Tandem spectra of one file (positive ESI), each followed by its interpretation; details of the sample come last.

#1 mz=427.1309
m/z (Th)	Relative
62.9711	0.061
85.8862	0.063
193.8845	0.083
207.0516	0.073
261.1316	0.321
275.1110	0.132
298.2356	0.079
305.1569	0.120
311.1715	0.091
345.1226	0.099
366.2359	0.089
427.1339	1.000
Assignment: Unassigned. It comes off at 0.7 min.

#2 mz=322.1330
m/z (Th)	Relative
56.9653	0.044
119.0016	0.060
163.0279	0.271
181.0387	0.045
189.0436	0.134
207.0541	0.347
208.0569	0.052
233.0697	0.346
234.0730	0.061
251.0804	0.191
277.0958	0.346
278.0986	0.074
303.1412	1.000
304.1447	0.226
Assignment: No confident match or formula. It comes off at 1.7 min.

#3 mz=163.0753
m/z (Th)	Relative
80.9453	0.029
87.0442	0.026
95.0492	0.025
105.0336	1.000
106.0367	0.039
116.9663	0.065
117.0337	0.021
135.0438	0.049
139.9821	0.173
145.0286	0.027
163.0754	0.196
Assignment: The ion is C10H11O2+. It comes off at 2.0 min.
Structure candidates for C10H10O2 [M+H]+, most likely first: Allyl benzoate, C=CCOC(=O)c1ccccc1 0.48; Benzoylacetone, CC(=O)CC(=O)c1ccccc1 0.17; other 0.35
Annotated peaks: m/z 105.0336 C7H5O+ (C3H6O lost); m/z 135.0438 C8H7O2+ (C2H4 lost); m/z 163.0754 C10H11O2+ precursor

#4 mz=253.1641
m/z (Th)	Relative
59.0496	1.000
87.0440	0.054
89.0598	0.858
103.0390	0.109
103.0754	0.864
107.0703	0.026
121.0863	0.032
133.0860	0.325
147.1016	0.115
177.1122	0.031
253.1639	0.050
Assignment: [M+H]+, C11H24O6, COCCOCCOCCOCCOCCO, 2,5,8,11,14-Pentaoxahexadecan-16-ol [level 2]. Compound class: Organic oxygen compounds / Organooxygen compounds. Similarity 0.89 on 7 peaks. It comes off at 2.1 min.
Annotated peaks: m/z 59.0496 C3H7O+; m/z 87.0440 C4H7O2+; m/z 89.0598 C4H9O2+; m/z 103.0754 C5H11O2+ (piece *CCOCCOC); m/z 147.1016 C7H15O3+ (piece *CCOCCOCCOC); m/z 253.1639 C11H25O6+ precursor

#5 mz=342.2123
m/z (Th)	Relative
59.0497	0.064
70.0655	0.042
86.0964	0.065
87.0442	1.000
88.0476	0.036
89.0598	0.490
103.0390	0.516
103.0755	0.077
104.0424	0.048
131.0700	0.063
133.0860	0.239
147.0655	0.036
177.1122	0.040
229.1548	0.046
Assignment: Likely formula C14H28O8 ([M+NH4]+, ion C14H32NO8+). It comes off at 2.7 min.
Structure candidates for C14H28O8 [M+NH4]+, most likely first: COCCOCCOCCOCCOCCOCC(=O)OC 0.19; formylmethyl hexaethylene glycol, O=CCOCCOCCOCCOCCOCCOCCO 0.04; COC(=O)CCOCCOCCOCCOCCOCCO 0.04; other 0.73
Annotated peaks: m/z 59.0497 C3H7O+; m/z 87.0442 C4H7O2+; m/z 89.0598 C4H9O2+; m/z 103.0390 C4H7O3+; m/z 103.0755 C5H11O2+; m/z 131.0700 C6H11O3+

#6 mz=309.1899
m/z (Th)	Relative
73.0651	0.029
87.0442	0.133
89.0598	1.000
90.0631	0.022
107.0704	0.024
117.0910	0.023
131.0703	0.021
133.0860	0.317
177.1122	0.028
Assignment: Likely formula C14H28O7 ([M+H]+, ion C14H29O7+). It comes off at 2.7 min.
Structure candidates, most likely first: 21-Crown-7, C1COCCOCCOCCOCCOCCOCCO1 as [M+H]+ 0.41; heptaethylene glycol, OCCOCCOCCOCCOCCOCCOCCO as [M+H-H2O]+ 0.40; other 0.19
Annotated peaks: m/z 87.0442 C4H7O2+; m/z 89.0598 C4H9O2+

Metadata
Sample origin: Homo sapiens
Instrument: Q Exactive
Preparation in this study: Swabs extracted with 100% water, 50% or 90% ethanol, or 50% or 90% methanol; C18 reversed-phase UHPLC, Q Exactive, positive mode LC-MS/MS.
Swab type: S1
Material: feces
Extract: 50% ethanol
Method: C18 RP-UHPLC Q Exactive positive
Dataset: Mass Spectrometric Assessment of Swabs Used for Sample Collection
Tags: Swab, metabolomics, GNPS, feces
